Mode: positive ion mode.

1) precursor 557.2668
135.0429	11	C8H7O2+
152.0693	5	C8H10NO2+
166.0862	4	C9H12NO2+
171.0443	4	C11H7O2+
178.0895	3
201.0538	100	C12H9O3+
202.0563	12
272.1276	56	C16H18NO3+
273.1281	7
286.1426	42	C17H20NO3+
287.1466	10
298.1374	4
313.2736	3
446.1971	7
460.2103	3
474.1945	3
486.1898	3
557.2650	13	C33H37N2O6+ (precursor)
What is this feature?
Likely formula C33H36N2O6 ([M+H]+, ion C33H37N2O6+). Estimated probability 0.92. Elutes at 6.9 min.
Chance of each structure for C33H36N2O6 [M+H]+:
O=C(C=CC1C(c2ccc3c(c2)OCO3)C(C=CC(=O)N2CCCC2)C1c1ccc2c(c1)OCO2)N1CCCCC1 (in silico): 14%
Dipiperamide C, O=C(C1C(C=Cc2ccc3c(c2)OCO3)C(C=Cc2ccc3c(c2)OCO3)C1C(=O)N1CCCC1)N1CCCCC1: 6%
O=C(C1C=CC(c2ccc3c(c2)OCO3)C(C(=O)N2CCCC2)C1C=Cc1ccc2c(c1)OCO2)N1CCCCC1 (in silico): 3%
other: 77%

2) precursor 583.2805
98.0601	9	C5H8NO+
112.0752	20	C6H10NO+
135.0435	11	C8H7O2+
159.0450	10
169.0636	23	C12H9O+
197.0608	11
199.0750	16	C13H11O2+
201.0540	45	C12H9O3+
227.0695	100	C14H11O3+
228.0744	16
246.1113	12	C14H16NO3+
272.1278	87	C16H18NO3+
273.1308	19
286.1438	34	C17H20NO3+
298.1434	21	C18H20NO3+
312.1591	50	C19H22NO3+
313.1627	13
583.2802	8	C35H39N2O6+ (precursor)
Identity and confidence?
Likely formula C35H38N2O6 ([M+H]+, ion C35H39N2O6+). Estimated probability 0.92. Elutes at 7.0 min.

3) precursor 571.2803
112.0757	11	C6H10NO+
131.0485	12	C9H7O+
135.0433	10	C8H7O2+
161.0593	10	C10H9O2+
164.1064	54	C10H14NO+
165.1094	6
192.1014	100	C11H14NO2+
193.1047	13
201.0539	9	C12H9O3+
251.0691	4	C16H11O3+
279.0654	3
286.1433	16	C17H20NO3+
359.0902	6	C22H15O5+
373.1070	9	C23H17O5+
401.1024	9	C24H17O6+
468.1809	4	C29H26NO5+
486.1910	11	C29H28NO6+ (loss of C5H11N)
487.1948	4
What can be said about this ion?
Likely formula C34H38N2O6 ([M+H]+, ion C34H39N2O6+). Likely class: Benzodioxoles. Estimated probability 0.97. Elutes at 7.0 min.
Chance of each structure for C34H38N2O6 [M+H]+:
O=C(C=CC1C(C(=O)N2CCCCC2)C(C=Cc2ccc3c(c2)OCO3)C1c1ccc2c(c1)OCO2)N1CCCCC1: 6%
O=C(C1C=CC(c2ccc3c(c2)OCO3)C(C=Cc2ccc3c(c2)OCO3)C1C(=O)N1CCCCC1)N1CCCCC1: 4%
other: 90%

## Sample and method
Source given for the study: food metagenome
Mass spectrometer: maXis
Study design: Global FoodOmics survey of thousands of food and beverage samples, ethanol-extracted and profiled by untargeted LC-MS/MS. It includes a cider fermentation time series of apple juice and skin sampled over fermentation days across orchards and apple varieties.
Extract: ethanol-water
Material: food
Method: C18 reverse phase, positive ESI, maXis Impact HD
Study: GFOP - Food - Plate1-26;28
Tags: Food, Global FoodOmics, GFOP, Beverage
